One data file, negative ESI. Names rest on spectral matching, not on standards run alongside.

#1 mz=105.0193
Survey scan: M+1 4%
105.019 100 C3H5O4- (precursor)
75.008 38 C2H3O3- (loss of CH2O)
59.013 13 C2H3O2- (loss of CH2O2)
101.102 8
59.026 6
ID: Ion formula C3H5O4-; adduct and structure open. Class: Organooxygen compounds. RT 3.3 min. Energy setting: 25.

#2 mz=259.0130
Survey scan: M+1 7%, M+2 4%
259.013 100 C6H11O9S- (precursor)
96.960 77 HO4S-
202.079 38
137.986 8
198.992 8 C4H7O7S- (loss of C2H4O2)
202.101 4
138.970 4 C2H3O5S-
168.981 3
ID: Ion formula C6H11O9S-; adduct and structure open. RT 3.3 min. Energy setting: 25.

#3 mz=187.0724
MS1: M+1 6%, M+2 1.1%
127.051 100 C5H7N2O2- (loss of C2H4O2)
125.072 96 C6H9N2O- (loss of CH2O3)
58.029 93 C2H4NO-
145.062 87 C5H9N2O3- (loss of C2H2O)
187.072 75 C7H11N2O4- (precursor)
169.062 28 C7H9N2O3- (loss of H2O)
128.035 19 C5H6NO3- (loss of C2H5NO)
125.097 19
101.072 13 C4H9N2O- (loss of C3H2O3)
143.082 7 C6H11N2O2- (loss of CO2)
73.954 6
93.886 6
96.101 6
183.776 6
ID: Putatively Aceglutamide (C7H12N2O4, [M-H]-): CC(=O)NC(CCC(N)=O)C(=O)O. Class: Organic acids and derivatives / Carboxylic acids and derivatives. RT 3.8 min. Energy setting: 25.

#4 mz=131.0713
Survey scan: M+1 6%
131.071 100 C6H11O3- (precursor)
85.066 88 C5H9O- (loss of CH2O2)
87.045 28 C4H7O2- (loss of C2H4O)
59.013 18 C2H3O2- (loss of C4H8O)
69.034 13 C4H5O- (loss of C2H6O2)
66.898 12
ID: Ion formula C6H11O3-; adduct and structure open. RT 3.9 min. Energy setting: 25.

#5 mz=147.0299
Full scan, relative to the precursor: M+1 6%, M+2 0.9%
129.019 100 C5H5O4- (loss of H2O)
147.030 30 C5H7O5- (precursor)
85.029 30 C4H5O2- (loss of CH2O3)
103.040 25 C4H7O3- (loss of CO2)
57.034 24 C3H5O- (loss of C2H2O4)
101.024 23 C4H5O3- (loss of CH2O2)
ID: 2-Hydroxyglutaric acid, C5H8O5, [M-H]-, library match (level 2). SMILES O=C(O)CCC(O)C(=O)O Ambiguous: 3-Hydroxyglutaric acid (O=C(O)CC(O)CC(=O)O) fits too. (Organic acids and derivatives / Hydroxy acids and derivatives). RT 4.0 min. Energy setting: 25.

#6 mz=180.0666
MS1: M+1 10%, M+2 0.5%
180.067 100 C9H10NO3- (precursor)
163.040 59 C9H7O3- (loss of NH3)
119.050 47 C8H7O- (loss of CH3NO2)
72.009 13 C2H2NO2-
93.034 11 C6H5O- (loss of C3H5NO2)
74.024 4 C2H4NO2-
106.042 3
136.077 3 C8H10NO- (loss of CO2)
134.061 2 C8H8NO- (loss of CH2O2)
59.013 2 C2H3O2-
ID: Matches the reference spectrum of Tyrosine. Formula C9H11NO3, ion [M-H]-, structure NC(Cc1ccc(O)cc1)C(=O)O. Ambiguous: 3-Hydroxyphenylalanine (NC(Cc1cccc(O)c1)C(=O)O) fits too. Belongs to Organic acids and derivatives / Carboxylic acids and derivatives. RT 4.2 min. Energy setting: 25.

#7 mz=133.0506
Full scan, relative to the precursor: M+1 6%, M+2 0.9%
133.050 100 C5H9O4- (precursor)
71.013 50 C3H3O2- (loss of C2H6O2)
89.024 33 C3H5O3- (loss of C2H4O)
87.045 6 C4H7O2- (loss of CH2O2)
ID: Ion formula C5H9O4-; adduct and structure open. RT 4.3 min. Energy setting: 25.

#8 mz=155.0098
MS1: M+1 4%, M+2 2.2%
111.020 100 C4H3N2O2- (loss of CO2)
ID: Ion C5H3N2O4-, likely [M-H]- of C5H4N2O4; structure open. RT 4.6 min. Energy setting: 25.
Candidates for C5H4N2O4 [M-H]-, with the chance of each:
Orotic acid, O=C(O)c1cc(O)nc(O)n1: 0.36
2,4-dihydroxypyrimidine-5-carboxylic acid, O=C(O)c1c[nH]c(=O)[nH]c1=O: 0.04
none of these: 0.60

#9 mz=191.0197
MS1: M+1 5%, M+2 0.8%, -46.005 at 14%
111.008 100 C5H3O3- (loss of CH4O4)
87.008 43 C3H3O3-
102.948 36
85.029 24 C4H5O2-
191.020 23 C6H7O7- (precursor)
58.959 12
146.938 8
129.019 5 C5H5O4- (loss of CH2O3)
57.034 5 C3H5O-
173.009 5 C6H5O6- (loss of H2O)
75.986 4
103.114 4
103.974 4
ID: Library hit: Citric acid; C6H8O7; [M-H]-; O=C(O)CC(O)(CC(=O)O)C(=O)O. Class: Organic acids and derivatives > Carboxylic acids and derivatives. RT 4.8 min. Energy setting: 25.

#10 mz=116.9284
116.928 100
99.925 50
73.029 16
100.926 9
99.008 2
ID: Unknown. RT 4.8 min. Energy setting: 25.

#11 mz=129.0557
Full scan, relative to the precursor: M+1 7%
85.066 100 C5H9O- (loss of CO2)
87.045 35 C4H7O2- (loss of C2H2O)
62.039 17
88.040 17
ID: Ion C6H9O3-, likely [M-H]- of C6H10O3; structure open. RT 4.9 min. Energy setting: 25.

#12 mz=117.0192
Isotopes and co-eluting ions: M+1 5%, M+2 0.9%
73.029 100 C3H5O2- (loss of CO2)
117.019 32 C4H5O4- (precursor)
99.008 9 C4H3O3- (loss of H2O)
ID: Ion C4H5O4-, likely [M-H]- of C4H6O4; structure open. RT 5.1 min. Energy setting: 25.
Candidates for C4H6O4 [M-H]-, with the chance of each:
Succinic acid, O=C(O)CCC(=O)O: 0.37
none of these: 0.63

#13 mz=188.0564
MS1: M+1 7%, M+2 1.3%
128.035 100 C5H6NO3- (loss of C2H4O2)
102.056 90 C4H8NO2- (loss of C3H2O3)
188.056 38 C7H10NO5- (precursor)
59.013 29 C2H3O2- acetate or sugar cross-ring ion
144.066 28 C6H10NO3- (loss of CO2)
170.046 21 C7H8NO4- (loss of H2O)
100.076 20 C5H10NO- (loss of C2O4)
126.056 9 C6H8NO2- (loss of CH2O3)
146.045 7 C5H8NO4- (loss of C2H2O)
58.029 7 C2H4NO-
150.938 7
145.122 4
173.796 4
52.897 4
53.931 4
79.040 4
ID: N-acetyl-dl-glutamic acid, C7H11NO5, [M-H]-, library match (level 2). SMILES CC(O)=NC(CCC(=O)O)C(=O)O. (Organic acids and derivatives > Carboxylic acids and derivatives). RT 5.2 min. Energy setting: 25.

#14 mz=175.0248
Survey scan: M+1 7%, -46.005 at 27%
157.014 100 C6H5O5- (loss of H2O)
69.034 40 C4H5O-
113.024 30 C5H5O3- (loss of CH2O3)
87.045 29 C4H7O2- (loss of C2O4)
175.025 27 C6H7O6- (precursor)
85.029 20 C4H5O2- (loss of C2H2O4)
131.035 16 C5H7O4- (loss of CO2)
59.000 15
76.924 14
ID: [M-H]-, C6H8O6, O=C(O)CC(CC(=O)O)C(=O)O, Tricarballylic acid [level 2]. Class: Carboxylic acids and derivatives. RT 5.4 min. Energy setting: 25.

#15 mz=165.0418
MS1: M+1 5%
165.042 100 C6H5N4O2- (precursor)
150.018 19
122.036 10 C5H4N3O- (loss of HNCO)
137.047 10 C5H5N4O- (loss of CO)
107.012 8 C4HN3O-•
122.023 7 C4H2N4O-•
82.045 5
126.056 4
75.056 4
147.045 4
120.912 3
69.054 3
ID: Ion C6H5N4O2-, likely [M-H]- of C6H6N4O2; structure open. Class: Imidazopyrimidines. RT 5.5 min. Energy setting: 25.
Candidates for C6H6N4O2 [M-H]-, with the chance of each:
1-methyl-7,9-dihydropurine-6,8-dione, Cn1cnc2[nH]c(=O)[nH]c2c1=O: 0.14
3-methyl-7,9-dihydropurine-6,8-dione, Cn1cnc(=O)c2[nH]c(=O)[nH]c21: 0.09
7-methyl-3,9-dihydropurine-2,8-dione, Cn1c(=O)[nH]c2[nH]c(=O)ncc21: 0.06
9-methyl-6,7,8,9-tetrahydro-1H-purine-6,8-dione, Cn1c(=O)[nH]c2c(=O)[nH]cnc21: 0.04
none of these: 0.67

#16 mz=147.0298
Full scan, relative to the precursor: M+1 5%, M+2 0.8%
87.008 100 C3H3O3- (loss of C2H4O2)
147.030 84 C5H7O5- (precursor)
85.029 60 C4H5O2- (loss of CH2O3)
57.034 28 C3H5O- (loss of C2H2O4)
129.019 18 C5H5O4- (loss of H2O)
59.013 11 C2H3O2- (loss of C3H4O3)
103.040 10 C4H7O3- (loss of CO2)
101.024 6 C4H5O3- (loss of CH2O2)
ID: Ion formula C5H7O5-; adduct and structure open. RT 5.6 min. Energy setting: 25.

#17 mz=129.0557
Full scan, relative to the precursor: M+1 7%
85.065 100 C5H9O- (loss of CO2)
87.045 29 C4H7O2- (loss of C2H2O)
72.081 23
54.085 18
ID: Ion C6H9O3-, likely [M-H]- of C6H10O3; structure open. RT 6.4 min. Energy setting: 25.
Candidates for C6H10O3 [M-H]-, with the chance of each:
4-hydroxyhex-2-enoic acid, CCC(O)C=CC(=O)O: 0.05
3-Oxohexanoic acid, CCCC(=O)CC(=O)O: 0.05
none of these: 0.90

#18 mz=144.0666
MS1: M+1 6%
144.066 100 C6H10NO3- (precursor)
100.077 60 C5H10NO- (loss of CO2)
102.056 39 C4H8NO2- (loss of C2H2O)
130.849 32
ID: Ion C6H10NO3-, likely [M-H]- of C6H11NO3; structure open. RT 7.3 min. Energy setting: 25.
Candidates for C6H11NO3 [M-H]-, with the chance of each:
4-acetamidobutanoate, CC(=O)NCCCC(=O)O: 0.48
2-acetamidobutanoic acid, CCC(NC(C)=O)C(=O)O: 0.12
none of these: 0.40

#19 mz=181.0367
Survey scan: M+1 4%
181.037 100 C6H5N4O3- (precursor)
110.036 31 C4H4N3O- (loss of C2HNO2)
166.013 26
148.925 11
165.149 11
61.989 11
60.970 10
72.011 10
ID: Ion formula C6H5N4O3-; adduct and structure open. RT 8.3 min. Energy setting: 25.

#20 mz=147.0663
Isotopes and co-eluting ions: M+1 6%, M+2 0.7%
147.066 100 C6H11O4- (precursor)
71.050 38 C4H7O- (loss of C2H4O3)
85.029 34 C4H5O2- (loss of C2H6O2)
103.040 25 C4H7O3- (loss of C2H4O)
57.034 12 C3H5O- (loss of C3H6O3)
101.060 3 C5H9O2- (loss of CH2O2)
99.045 2 C5H7O2- (loss of CH4O2)
129.055 1
ID: Ion formula C6H11O4-; adduct and structure open. RT 9.0 min. Energy setting: 25.

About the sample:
Organism or sample type: Homo sapiens
Mass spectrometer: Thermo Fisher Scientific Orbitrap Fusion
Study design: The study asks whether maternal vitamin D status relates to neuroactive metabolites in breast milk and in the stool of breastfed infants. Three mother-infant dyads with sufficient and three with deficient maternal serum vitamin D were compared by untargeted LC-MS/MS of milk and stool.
Extract: methanol
Clinical group: maternal vitamin D deficient (25-D <20 ng/mL)
Material: infant stool
Run details: chromatography: Reversed phase; Phenomenex Luna C18 (100 mm x 1 mm, 3-micron, 100 angstrom Pore); sample source: Infant Stool MS Ionization
Study: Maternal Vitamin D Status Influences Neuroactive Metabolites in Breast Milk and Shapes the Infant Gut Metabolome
